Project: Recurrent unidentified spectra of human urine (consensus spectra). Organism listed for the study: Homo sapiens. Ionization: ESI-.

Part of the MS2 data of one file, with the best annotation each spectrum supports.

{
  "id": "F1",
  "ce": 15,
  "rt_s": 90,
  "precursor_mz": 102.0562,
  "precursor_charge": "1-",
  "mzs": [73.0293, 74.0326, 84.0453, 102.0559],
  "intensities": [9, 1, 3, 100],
  "ion": ["C3H5O2- loss of CH3N", "", "C4H6NO- loss of H2O", "C4H8NO2- precursor"]
}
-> C4H8NO2-; most likely C4H9NO2 as [M-H]-. No structure assigned. (p = 0.93)

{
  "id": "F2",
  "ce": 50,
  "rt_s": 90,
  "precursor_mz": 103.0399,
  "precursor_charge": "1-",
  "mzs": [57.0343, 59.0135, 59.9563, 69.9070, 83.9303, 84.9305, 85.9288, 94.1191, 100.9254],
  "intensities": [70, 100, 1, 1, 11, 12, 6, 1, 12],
  "ion": ["C3H5O- loss of CH2O2", "C2H3O2- loss of C2H4O", "", "", "", "", "", "", ""]
}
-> The ion is C4H7O3-. (p = 1.00)

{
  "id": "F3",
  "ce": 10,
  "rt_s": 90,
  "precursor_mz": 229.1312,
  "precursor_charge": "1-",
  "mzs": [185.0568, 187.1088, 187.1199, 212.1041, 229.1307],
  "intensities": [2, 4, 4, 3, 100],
  "ion": ["", "C8H15N2O3- loss of CH2N2", "C7H15N4O2- loss of C2H2O", "C9H14N3O3- loss of NH3", "C9H17N4O3- precursor"]
}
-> C9H17N4O3-; most likely C9H18N4O3 as [M-H]-. No structure assigned. Likely class: Carboxylic acids and derivatives. (p = 1.00).
Possible structures for C9H18N4O3 [M-H]- (probability): 22% 2-acetamido-6-(diaminomethylideneamino)hexanoic acid, CC(=O)NC(CCCCN=C(N)N)C(=O)O; 8% CC(=O)N(C)C(CCCN=C(N)N)C(=O)O; 70% other

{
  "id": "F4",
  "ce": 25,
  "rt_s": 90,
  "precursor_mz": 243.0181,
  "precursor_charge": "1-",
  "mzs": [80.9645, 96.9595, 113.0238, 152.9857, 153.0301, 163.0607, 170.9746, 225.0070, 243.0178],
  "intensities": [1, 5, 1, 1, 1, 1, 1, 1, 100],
  "ion": ["HO3S-", "HO4S-", "C5H5O3-", "C3H5O5S- loss of C3H6O3", "", "C6H11O5- loss of SO3", "", "C6H9O7S- loss of H2O", "C6H11O8S- precursor"]
}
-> C6H11O8S-; most likely C6H12O8S as [M-H]-. No structure assigned. (p = 0.99)

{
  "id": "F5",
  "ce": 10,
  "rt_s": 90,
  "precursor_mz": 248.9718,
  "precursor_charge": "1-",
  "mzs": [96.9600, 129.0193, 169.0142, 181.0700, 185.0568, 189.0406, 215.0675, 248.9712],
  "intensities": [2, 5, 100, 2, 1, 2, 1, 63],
  "ion": ["", "C5H5O4-", "C7H5O5- loss of SO3", "", "", "", "", "C7H5O8S- precursor"]
}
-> C7H5O8S-; most likely C7H6O8S as [M-H]-. No structure assigned. (p = 0.98).
Possible structures for C7H6O8S [M-H]- (probability): 6% 3,5-dihydroxy-4-(sulfooxy)benzoic acid, O=C(O)c1cc(O)c(OS(=O)(=O)O)c(O)c1; 5% Gallic acid 3-sulfate, O=C(O)c1cc(O)c(O)c(OS(=O)(=O)O)c1; 4% sulfo 3,4,5-trihydroxybenzoate, O=C(OS(=O)(=O)O)c1cc(O)c(O)c(O)c1; 85% other

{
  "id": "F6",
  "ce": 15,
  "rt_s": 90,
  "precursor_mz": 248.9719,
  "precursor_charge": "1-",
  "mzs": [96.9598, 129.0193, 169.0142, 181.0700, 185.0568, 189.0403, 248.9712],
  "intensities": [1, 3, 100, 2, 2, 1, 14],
  "ion": ["", "", "C7H5O5- loss of SO3", "", "", "", "C7H5O8S- precursor"]
}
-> C7H5O8S-; most likely C7H6O8S as [M-H]-. No structure assigned. (p = 0.98).
Possible structures for C7H6O8S [M-H]- (probability): 6% 3,5-dihydroxy-4-(sulfooxy)benzoic acid, O=C(O)c1cc(O)c(OS(=O)(=O)O)c(O)c1; 5% Gallic acid 3-sulfate, O=C(O)c1cc(O)c(O)c(OS(=O)(=O)O)c1; 4% sulfo 3,4,5-trihydroxybenzoate, O=C(OS(=O)(=O)O)c1cc(O)c(O)c(O)c1; 85% other

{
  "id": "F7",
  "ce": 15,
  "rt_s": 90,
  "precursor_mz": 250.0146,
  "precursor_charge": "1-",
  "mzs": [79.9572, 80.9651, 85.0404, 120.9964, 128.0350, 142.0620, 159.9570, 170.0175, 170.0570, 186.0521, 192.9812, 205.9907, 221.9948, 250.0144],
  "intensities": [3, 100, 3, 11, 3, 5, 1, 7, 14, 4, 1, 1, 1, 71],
  "ion": ["", "HO3S-", "", "C3H5O3S-", "", "C5H8N3O2-", "", "", "C6H8N3O3- loss of SO3", "C6H8N3O4- loss of O2S", "", "", "", "C6H8N3O6S- precursor"]
}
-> Level 4: C6H9N3O6S | [M-H]-.

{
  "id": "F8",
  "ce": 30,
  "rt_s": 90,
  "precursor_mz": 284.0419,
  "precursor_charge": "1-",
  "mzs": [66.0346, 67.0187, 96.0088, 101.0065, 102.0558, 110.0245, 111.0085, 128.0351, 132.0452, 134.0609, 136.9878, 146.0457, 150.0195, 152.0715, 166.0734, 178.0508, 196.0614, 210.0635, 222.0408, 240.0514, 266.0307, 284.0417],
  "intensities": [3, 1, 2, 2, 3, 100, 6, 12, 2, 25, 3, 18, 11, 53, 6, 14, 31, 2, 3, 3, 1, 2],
  "ion": ["", "", "", "", "", "C5H4NO2-", "C5H3O3-", "C5H6NO3-", "", "C8H8NO-", "", "", "C7H4NO3-", "C8H10NO2-", "", "C9H8NO3-", "C9H10NO4- loss of C2O4", "", "", "", "", "C11H10NO8- precursor"]
}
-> C11H10NO8-; most likely C11H11NO8 as [M-H]-. No structure assigned. Likely class: Carboxylic acids and derivatives. (p = 0.95).
Possible structures for C11H11NO8 [M-H]- (probability): 14% 2-(4-carboxy-2,6-dioxo-3H-pyridin-1-yl)pentanedioic acid, O=C(O)CCC(C(=O)O)N1C(=O)C=C(C(=O)O)CC1=O; 7% O=C(O)CCC(NC(=O)c1ccc(C(=O)O)o1)C(=O)O (in silico); 4% O=C(O)CCC(NC(=O)c1cocc1C(=O)O)C(=O)O (in silico); 75% other

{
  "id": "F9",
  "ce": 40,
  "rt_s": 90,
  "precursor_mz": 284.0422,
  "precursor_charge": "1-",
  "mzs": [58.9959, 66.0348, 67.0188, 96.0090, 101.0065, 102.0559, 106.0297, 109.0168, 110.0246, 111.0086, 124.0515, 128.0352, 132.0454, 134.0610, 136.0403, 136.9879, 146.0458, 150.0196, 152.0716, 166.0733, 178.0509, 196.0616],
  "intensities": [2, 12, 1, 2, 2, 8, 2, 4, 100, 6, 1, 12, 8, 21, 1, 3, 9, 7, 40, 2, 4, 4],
  "ion": ["", "C4H4N-", "", "", "", "", "", "", "C5H4NO2-", "C5H3O3-", "", "C5H6NO3-", "C8H6NO-", "C8H8NO-", "", "", "", "C7H4NO3-", "C8H10NO2-", "", "C9H8NO3-", "C9H10NO4- loss of C2O4"]
}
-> C11H10NO8-; most likely C11H11NO8 as [M-H]-. No structure assigned. (p = 0.94).
Possible structures for C11H11NO8 [M-H]- (probability): 14% 2-(4-carboxy-2,6-dioxo-3H-pyridin-1-yl)pentanedioic acid, O=C(O)CCC(C(=O)O)N1C(=O)C=C(C(=O)O)CC1=O; 7% O=C(O)CCC(NC(=O)c1ccc(C(=O)O)o1)C(=O)O (in silico); 4% O=C(O)CCC(NC(=O)c1cocc1C(=O)O)C(=O)O (in silico); 75% other

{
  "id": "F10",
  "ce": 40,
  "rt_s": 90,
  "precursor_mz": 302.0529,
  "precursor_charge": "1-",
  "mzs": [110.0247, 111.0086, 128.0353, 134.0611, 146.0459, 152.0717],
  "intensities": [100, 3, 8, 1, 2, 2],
  "ion": ["C5H4NO2-", "", "C5H6NO3-", "", "", ""]
}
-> C11H12NO9-; most likely C11H13NO9 as [M-H]-. No structure assigned. (p = 0.96).
Possible structures for C11H13NO9 [M-H]- (probability): 12% O=C(O)CCC(C(=O)O)N1C(=O)CC(O)(CC(=O)O)C1=O; 11% O=C(O)C=C(CC(=O)NC(CCC(=O)O)C(=O)O)C(=O)O (in silico); 77% other

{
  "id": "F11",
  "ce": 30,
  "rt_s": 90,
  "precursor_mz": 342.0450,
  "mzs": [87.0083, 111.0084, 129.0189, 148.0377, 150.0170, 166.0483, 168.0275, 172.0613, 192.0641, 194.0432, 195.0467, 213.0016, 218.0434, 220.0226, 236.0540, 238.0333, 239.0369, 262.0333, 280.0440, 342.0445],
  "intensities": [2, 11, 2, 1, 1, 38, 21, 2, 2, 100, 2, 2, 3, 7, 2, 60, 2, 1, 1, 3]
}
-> Unassigned.

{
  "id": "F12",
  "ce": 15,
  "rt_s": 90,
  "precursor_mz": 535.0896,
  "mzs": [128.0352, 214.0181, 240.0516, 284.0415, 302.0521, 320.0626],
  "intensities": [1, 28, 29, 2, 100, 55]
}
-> Unassigned.

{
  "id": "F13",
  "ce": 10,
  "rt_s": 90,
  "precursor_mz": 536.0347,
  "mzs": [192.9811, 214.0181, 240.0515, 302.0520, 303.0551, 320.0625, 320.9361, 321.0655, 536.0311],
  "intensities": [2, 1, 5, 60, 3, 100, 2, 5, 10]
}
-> Unassigned.

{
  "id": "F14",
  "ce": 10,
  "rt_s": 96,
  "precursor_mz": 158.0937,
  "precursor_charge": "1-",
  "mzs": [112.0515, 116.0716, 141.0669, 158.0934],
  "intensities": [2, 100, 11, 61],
  "ion": ["", "C5H10NO2- loss of CH2N2", "C6H9N2O2- loss of NH3", "C6H12N3O2- precursor"]
}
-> C6H12N3O2-; most likely C6H13N3O2 as [M-H]-. No structure assigned. (p = 0.95).
Possible structures for C6H13N3O2 [M-H]- (probability): 30% delta-guanidinovaleric acid, N=C(N)NCCCCC(=O)O; 19% N-amidino-valine, CC(C)C(NC(=N)N)C(=O)O; 51% other

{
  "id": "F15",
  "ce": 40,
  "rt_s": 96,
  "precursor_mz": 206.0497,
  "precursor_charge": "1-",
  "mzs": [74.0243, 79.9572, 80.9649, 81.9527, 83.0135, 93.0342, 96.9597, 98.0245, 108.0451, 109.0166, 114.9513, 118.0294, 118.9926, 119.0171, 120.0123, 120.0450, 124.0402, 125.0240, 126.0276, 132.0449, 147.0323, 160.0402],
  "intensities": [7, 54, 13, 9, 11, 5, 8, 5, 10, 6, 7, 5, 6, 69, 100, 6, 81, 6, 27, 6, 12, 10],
  "ion": ["C2H4NO2-", "", "HO3S-", "", "C4H3O2-", "C6H5O-", "HO4S-", "C4H4NO2-", "C6H6NO- loss of CH6O3S", "", "", "C7H4NO- loss of H8O3S", "", "C4H7O2S- loss of C3H5NO2", "C3H6NO2S- loss of C4H6O2", "C7H6NO- loss of H6O3S", "C6H6NO2- loss of CH6O2S", "C6H5O3- loss of CH7NOS", "", "", "", ""]
}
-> C7H12NO4S-; most likely C7H13NO4S as [M-H]-. No structure assigned. (p = 0.75).
Possible structures for C7H13NO4S [M-H]- (probability): 20% Isobuteine, CC(CSCC(N)C(=O)O)C(=O)O; 5% 3-(2-amino-2-carboxyethyl)sulfanylbutanoic acid, CC(CC(=O)O)SCC(N)C(=O)O; 75% other

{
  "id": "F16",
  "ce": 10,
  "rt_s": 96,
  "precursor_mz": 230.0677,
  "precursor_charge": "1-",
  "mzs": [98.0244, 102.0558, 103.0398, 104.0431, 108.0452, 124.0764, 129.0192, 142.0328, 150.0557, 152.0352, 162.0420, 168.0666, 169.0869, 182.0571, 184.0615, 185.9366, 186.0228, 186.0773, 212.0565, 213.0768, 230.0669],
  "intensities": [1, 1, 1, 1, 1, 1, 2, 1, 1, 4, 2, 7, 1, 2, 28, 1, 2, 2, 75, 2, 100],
  "ion": ["", "", "", "", "", "", "", "", "", "C7H6NO3- loss of C2H6O3", "", "C8H10NO3- loss of CH2O3", "", "", "C8H10NO4- loss of CH2O2", "", "", "", "C9H10NO5- loss of H2O", "", "C9H12NO6- precursor"]
}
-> The ion is C9H12NO6-. (p = 0.97)

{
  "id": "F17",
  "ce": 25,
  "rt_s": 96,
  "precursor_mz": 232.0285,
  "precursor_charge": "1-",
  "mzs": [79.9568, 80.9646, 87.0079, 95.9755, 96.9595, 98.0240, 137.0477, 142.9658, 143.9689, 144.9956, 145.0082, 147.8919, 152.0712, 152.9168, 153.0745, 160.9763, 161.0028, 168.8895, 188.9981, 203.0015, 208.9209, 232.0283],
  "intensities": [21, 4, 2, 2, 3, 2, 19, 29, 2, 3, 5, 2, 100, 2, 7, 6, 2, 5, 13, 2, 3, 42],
  "ion": ["", "HO3S-", "", "", "", "", "C7H7NO2-•", "", "", "", "", "", "C8H10NO2- loss of SO3", "", "", "", "", "", "", "", "", "C8H10NO5S- precursor"]
}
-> C8H10NO5S-; most likely C8H11NO5S as [M-H]-. No structure assigned. (p = 0.91)

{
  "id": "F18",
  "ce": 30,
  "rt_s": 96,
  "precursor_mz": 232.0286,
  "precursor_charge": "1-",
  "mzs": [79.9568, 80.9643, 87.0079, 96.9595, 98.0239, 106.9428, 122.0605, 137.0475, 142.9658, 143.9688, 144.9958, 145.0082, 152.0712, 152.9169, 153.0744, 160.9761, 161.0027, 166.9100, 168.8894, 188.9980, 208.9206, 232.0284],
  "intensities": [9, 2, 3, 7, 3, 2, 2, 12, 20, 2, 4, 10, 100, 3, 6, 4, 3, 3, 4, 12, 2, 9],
  "ion": ["", "", "", "HO4S-", "", "", "", "C7H7NO2-•", "", "", "C5H5O3S- loss of C3H5NO2", "", "C8H10NO2- loss of SO3", "", "", "", "", "", "", "", "", "C8H10NO5S- precursor"]
}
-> C8H10NO5S-; most likely C8H11NO5S as [M-H]-. No structure assigned. (p = 0.91)

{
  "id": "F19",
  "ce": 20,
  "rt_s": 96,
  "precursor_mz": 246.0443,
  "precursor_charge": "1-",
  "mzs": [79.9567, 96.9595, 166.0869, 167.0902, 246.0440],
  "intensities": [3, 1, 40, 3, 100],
  "ion": ["", "", "C9H12NO2- loss of SO3", "", "C9H12NO5S- precursor"]
}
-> C9H12NO5S-; most likely C9H13NO5S as [M-H]-. No structure assigned. Likely class: Organic sulfuric acids and derivatives. (p = 0.99).
Possible structures for C9H13NO5S [M-H]- (probability): 17% Phenylephrine 3-O-sulfate, CNCC(O)c1cccc(OS(=O)(=O)O)c1; 83% other

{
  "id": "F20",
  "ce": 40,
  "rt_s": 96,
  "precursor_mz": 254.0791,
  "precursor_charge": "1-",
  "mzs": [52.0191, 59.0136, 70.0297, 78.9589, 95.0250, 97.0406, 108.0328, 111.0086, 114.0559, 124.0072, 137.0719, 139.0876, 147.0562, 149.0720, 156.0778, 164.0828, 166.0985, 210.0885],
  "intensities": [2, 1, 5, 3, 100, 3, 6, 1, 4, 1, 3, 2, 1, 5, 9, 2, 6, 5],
  "ion": ["", "", "C3H4NO-", "", "C4H3N2O-", "", "", "", "", "", "", "", "", "C8H9N2O-", "C6H10N3O2- loss of C4H2O3", "", "C8H12N3O- loss of C2O4", "C9H12N3O3- loss of CO2"]
}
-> Best ion formula, uncertain: C10H12N3O5-. (p = 0.68)
